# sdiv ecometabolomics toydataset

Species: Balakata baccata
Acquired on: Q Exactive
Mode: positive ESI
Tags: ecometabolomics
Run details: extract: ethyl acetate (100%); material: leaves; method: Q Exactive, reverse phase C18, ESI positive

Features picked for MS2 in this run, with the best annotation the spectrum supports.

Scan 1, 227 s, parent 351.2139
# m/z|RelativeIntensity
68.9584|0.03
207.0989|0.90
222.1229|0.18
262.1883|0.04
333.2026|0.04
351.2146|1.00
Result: C18H32NaO5+; most likely C18H32O5 as [M+Na]+. No structure assigned.
Annotated peaks: 207.0989 C10H16NaO3+ | 333.2026 C18H30NaO4+ | 351.2146 C18H32NaO5+ (precursor)

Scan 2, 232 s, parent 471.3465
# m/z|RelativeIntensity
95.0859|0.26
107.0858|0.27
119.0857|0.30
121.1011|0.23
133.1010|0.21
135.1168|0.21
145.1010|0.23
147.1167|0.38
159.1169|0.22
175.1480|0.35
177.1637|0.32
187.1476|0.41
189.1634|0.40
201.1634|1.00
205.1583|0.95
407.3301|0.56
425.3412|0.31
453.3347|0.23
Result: The ion is C30H47O4+. Likely class: Prenol lipids.
Annotated peaks: 95.0859 C7H11+ | 107.0858 C8H11+ | 119.0857 C9H11+ | 121.1011 C9H13+ | 133.1010 C10H13+ | 135.1168 C10H15+ | 145.1010 C11H13+ | 147.1167 C11H15+ | 159.1169 C12H15+ | 175.1480 C13H19+ | 177.1637 C13H21+ | 187.1476 C14H19+ | 189.1634 C14H21+ | 201.1634 C15H21+ | 205.1583 C14H21O+ | 407.3301 C29H43O+ | 425.3412 C29H45O2+ | 453.3347 C30H45O3+

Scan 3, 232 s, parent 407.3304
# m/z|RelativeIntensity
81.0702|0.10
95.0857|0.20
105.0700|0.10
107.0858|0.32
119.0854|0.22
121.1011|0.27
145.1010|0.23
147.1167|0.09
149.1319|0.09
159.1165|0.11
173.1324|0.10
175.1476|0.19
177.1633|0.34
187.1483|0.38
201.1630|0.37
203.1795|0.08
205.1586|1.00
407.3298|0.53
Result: The ion is C29H43O+.
Annotated peaks: 81.0702 C6H9+ | 95.0857 C7H11+ | 105.0700 C8H9+ | 107.0858 C8H11+ | 119.0854 C9H11+ | 121.1011 C9H13+ | 145.1010 C11H13+ | 147.1167 C11H15+ | 149.1319 C11H17+ | 159.1165 C12H15+ | 173.1324 C13H17+ | 175.1476 C13H19+ | 177.1633 C13H21+ | 187.1483 C14H19+ | 201.1630 C15H21+ | 203.1795 C15H23+ | 205.1586 C14H21O+ | 407.3298 C29H43O+ (precursor)

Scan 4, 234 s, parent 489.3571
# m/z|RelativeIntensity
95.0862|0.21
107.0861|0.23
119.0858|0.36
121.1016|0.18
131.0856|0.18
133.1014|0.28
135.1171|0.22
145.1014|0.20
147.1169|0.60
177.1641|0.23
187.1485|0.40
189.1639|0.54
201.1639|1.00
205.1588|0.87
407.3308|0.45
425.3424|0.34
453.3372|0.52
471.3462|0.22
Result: euscaphic acid, CC1CCC2(C(=O)O)CCC3(C)C(=CCC4C5(C)CC(O)C(O)C(C)(C)C5CCC43C)C2C1(C)O or a close isomer (C30H48O5, [M+H]+). Likely class: Prenol lipids.
Annotated peaks: 95.0862 C7H11+ | 107.0861 C8H11+ | 119.0858 C9H11+ | 121.1016 C9H13+ | 131.0856 C10H11+ | 133.1014 C10H13+ | 135.1171 C10H15+ | 145.1014 C11H13+ | 147.1169 C11H15+ | 177.1641 C13H21+ | 187.1485 C14H19+ | 189.1639 C14H21+ | 201.1639 C15H21+ | 205.1588 C14H21O+ | 407.3308 C29H43O+ | 425.3424 C29H45O2+ | 453.3372 C30H45O3+ | 471.3462 C30H47O4+
Candidates for C30H48O5 [M+H]+, with the chance of each: 0.49 euscaphic acid, CC1CCC2(C(=O)O)CCC3(C)C(=CCC4C5(C)CC(O)C(O)C(C)(C)C5CCC43C)C2C1(C)O | 0.07 arjunic acid, CC1(C)CCC2(C(=O)O)CCC3(C)C(=CCC4C5(C)CC(O)C(O)C(C)(C)C5CCC43C)C2C1O | 0.04 CC(C(=O)O)C1(O)CCC2C3=CCC4C5(C)CC(O)C(O)C(C)(C)C5CCC4(C)C3(C)CCC21C | 0.04 CC1(C)CCC2(C(=O)O)CCC3(C)C(=CCC4C5(C)CC(O)C(O)C(C)(C)C5CCC43C)C2(O)C1 | 0.36 not listed

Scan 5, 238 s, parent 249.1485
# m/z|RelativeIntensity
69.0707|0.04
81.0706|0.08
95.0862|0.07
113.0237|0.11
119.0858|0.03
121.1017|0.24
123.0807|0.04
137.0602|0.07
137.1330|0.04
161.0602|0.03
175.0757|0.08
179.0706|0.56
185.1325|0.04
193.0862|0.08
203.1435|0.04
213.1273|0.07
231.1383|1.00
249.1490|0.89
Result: C15H21O3+; most likely C15H20O3 as [M+H]+. No structure assigned.
Annotated peaks: 81.0706 C6H9+ | 95.0862 C7H11+ | 113.0237 C5H5O3+ | 121.1017 C9H13+ | 123.0807 C8H11O+ | 137.0602 C8H9O2+ | 175.0757 C11H11O2+ | 179.0706 C10H11O3+ | 193.0862 C11H13O3+ | 213.1273 C15H17O+ | 231.1383 C15H19O2+ | 249.1490 C15H21O3+ (precursor)

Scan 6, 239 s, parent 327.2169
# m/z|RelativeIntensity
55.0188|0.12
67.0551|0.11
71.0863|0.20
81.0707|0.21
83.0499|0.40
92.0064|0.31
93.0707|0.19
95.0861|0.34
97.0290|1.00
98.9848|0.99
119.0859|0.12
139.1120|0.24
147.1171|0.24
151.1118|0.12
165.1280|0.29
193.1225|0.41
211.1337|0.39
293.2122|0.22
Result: The ion is C18H31O5+.
Annotated peaks: 55.0188 C3H3O+ | 67.0551 C5H7+ | 71.0863 C5H11+ | 81.0707 C6H9+ | 83.0499 C5H7O+ | 93.0707 C7H9+ | 95.0861 C7H11+ | 97.0290 C5H5O2+ | 119.0859 C9H11+ | 139.1120 C9H15O+ | 147.1171 C11H15+ | 151.1118 C10H15O+ | 165.1280 C11H17O+ | 193.1225 C12H17O2+ | 211.1337 C12H19O3+

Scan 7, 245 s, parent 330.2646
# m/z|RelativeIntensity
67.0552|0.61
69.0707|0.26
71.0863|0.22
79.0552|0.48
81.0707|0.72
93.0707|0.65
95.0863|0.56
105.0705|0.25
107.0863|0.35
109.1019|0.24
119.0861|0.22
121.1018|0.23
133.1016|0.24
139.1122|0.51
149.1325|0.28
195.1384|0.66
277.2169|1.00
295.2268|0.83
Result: The ion is C18H36NO4+.
Annotated peaks: 67.0552 C5H7+ | 69.0707 C5H9+ | 71.0863 C5H11+ | 79.0552 C6H7+ | 81.0707 C6H9+ | 93.0707 C7H9+ | 95.0863 C7H11+ | 105.0705 C8H9+ | 107.0863 C8H11+ | 109.1019 C8H13+ | 119.0861 C9H11+ | 121.1018 C9H13+ | 133.1016 C10H13+ | 139.1122 C9H15O+ | 149.1325 C11H17+ | 277.2169 C18H29O2+ | 295.2268 C18H31O3+

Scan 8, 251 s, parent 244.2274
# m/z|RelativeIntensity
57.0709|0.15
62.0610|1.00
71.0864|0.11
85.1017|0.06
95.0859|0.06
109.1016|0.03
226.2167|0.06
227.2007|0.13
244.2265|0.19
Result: Putatively N-lauroylethanolamine (C14H29NO2, [M+H]+): CCCCCCCCCCCC(=O)NCCO In shorthand, NAE 12:0. Chain isomers are possible. Compound class: Organonitrogen compounds.
Annotated peaks: 57.0709 C4H9+ | 62.0610 C2H8NO+ | 71.0864 C5H11+ | 95.0859 C7H11+ | 109.1016 C8H13+ | 226.2167 C14H28NO+ | 227.2007 C14H27O2+ | 244.2265 C14H30NO2+ (precursor)

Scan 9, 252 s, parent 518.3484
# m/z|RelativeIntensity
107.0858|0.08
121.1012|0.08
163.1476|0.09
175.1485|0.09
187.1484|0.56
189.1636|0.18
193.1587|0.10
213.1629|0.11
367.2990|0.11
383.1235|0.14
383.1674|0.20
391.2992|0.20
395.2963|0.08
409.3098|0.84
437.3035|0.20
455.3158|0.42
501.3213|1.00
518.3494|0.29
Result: C30H48NO6+; most likely C30H44O6 as [M+NH4]+. No structure assigned.
Annotated peaks: 107.0858 C8H11+ | 121.1012 C9H13+ | 163.1476 C12H19+ | 175.1485 C13H19+ | 187.1484 C14H19+ | 189.1636 C14H21+ | 193.1587 C13H21O+ | 367.2990 C26H39O+ | 391.2992 C28H39O+ | 395.2963 C27H39O2+ | 409.3098 C28H41O2+ | 437.3035 C29H41O3+ | 455.3158 C29H43O4+ | 501.3213 C30H45O6+ | 518.3494 C30H48NO6+ (precursor)

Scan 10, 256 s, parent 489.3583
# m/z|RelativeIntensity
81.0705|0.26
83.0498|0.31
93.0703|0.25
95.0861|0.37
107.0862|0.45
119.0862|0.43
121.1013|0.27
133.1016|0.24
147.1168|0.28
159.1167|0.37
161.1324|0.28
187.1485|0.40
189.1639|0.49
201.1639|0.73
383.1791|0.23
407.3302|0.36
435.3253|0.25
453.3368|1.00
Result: The ion is C30H49O5+. Likely class: Prenol lipids.
Annotated peaks: 81.0705 C6H9+ | 83.0498 C5H7O+ | 93.0703 C7H9+ | 95.0861 C7H11+ | 107.0862 C8H11+ | 119.0862 C9H11+ | 121.1013 C9H13+ | 133.1016 C10H13+ | 147.1168 C11H15+ | 159.1167 C12H15+ | 161.1324 C12H17+ | 187.1485 C14H19+ | 189.1639 C14H21+ | 201.1639 C15H21+ | 407.3302 C29H43O+ | 435.3253 C30H43O2+ | 453.3368 C30H45O3+

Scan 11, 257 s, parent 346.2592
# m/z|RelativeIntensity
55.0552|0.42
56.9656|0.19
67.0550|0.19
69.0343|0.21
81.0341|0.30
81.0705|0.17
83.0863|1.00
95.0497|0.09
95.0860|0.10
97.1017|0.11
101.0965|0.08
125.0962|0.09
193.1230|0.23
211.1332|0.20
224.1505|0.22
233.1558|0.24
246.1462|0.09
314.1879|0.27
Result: The ion is C18H36NO5+.
Annotated peaks: 55.0552 C4H7+ | 67.0550 C5H7+ | 69.0343 C4H5O+ | 81.0341 C5H5O+ | 81.0705 C6H9+ | 83.0863 C6H11+ | 95.0497 C6H7O+ | 95.0860 C7H11+ | 97.1017 C7H13+ | 101.0965 C6H13O+ | 125.0962 C8H13O+ | 224.1505 C9H22NO5+

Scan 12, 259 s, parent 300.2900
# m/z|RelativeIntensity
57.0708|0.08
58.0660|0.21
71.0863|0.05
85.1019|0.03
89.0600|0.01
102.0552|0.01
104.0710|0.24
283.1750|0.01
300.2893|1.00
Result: The ion is C18H38NO2+.
Annotated peaks: 57.0708 C4H9+ | 58.0660 C3H8N+ | 71.0863 C5H11+ | 85.1019 C6H13+ | 104.0710 C4H10NO2+ | 300.2893 C18H38NO2+ (precursor)
Candidates, with the chance of each: 0.06 laurcetium, CCCCCCCCCCCC[N+](C)(C)CC(=O)OCC as [M]+ | 0.04 carboxymethyl-dimethyl-tetradecylazanium, CCCCCCCCCCCCCC[N+](C)(C)CC(=O)O as [M+H]+ | 0.90 not listed
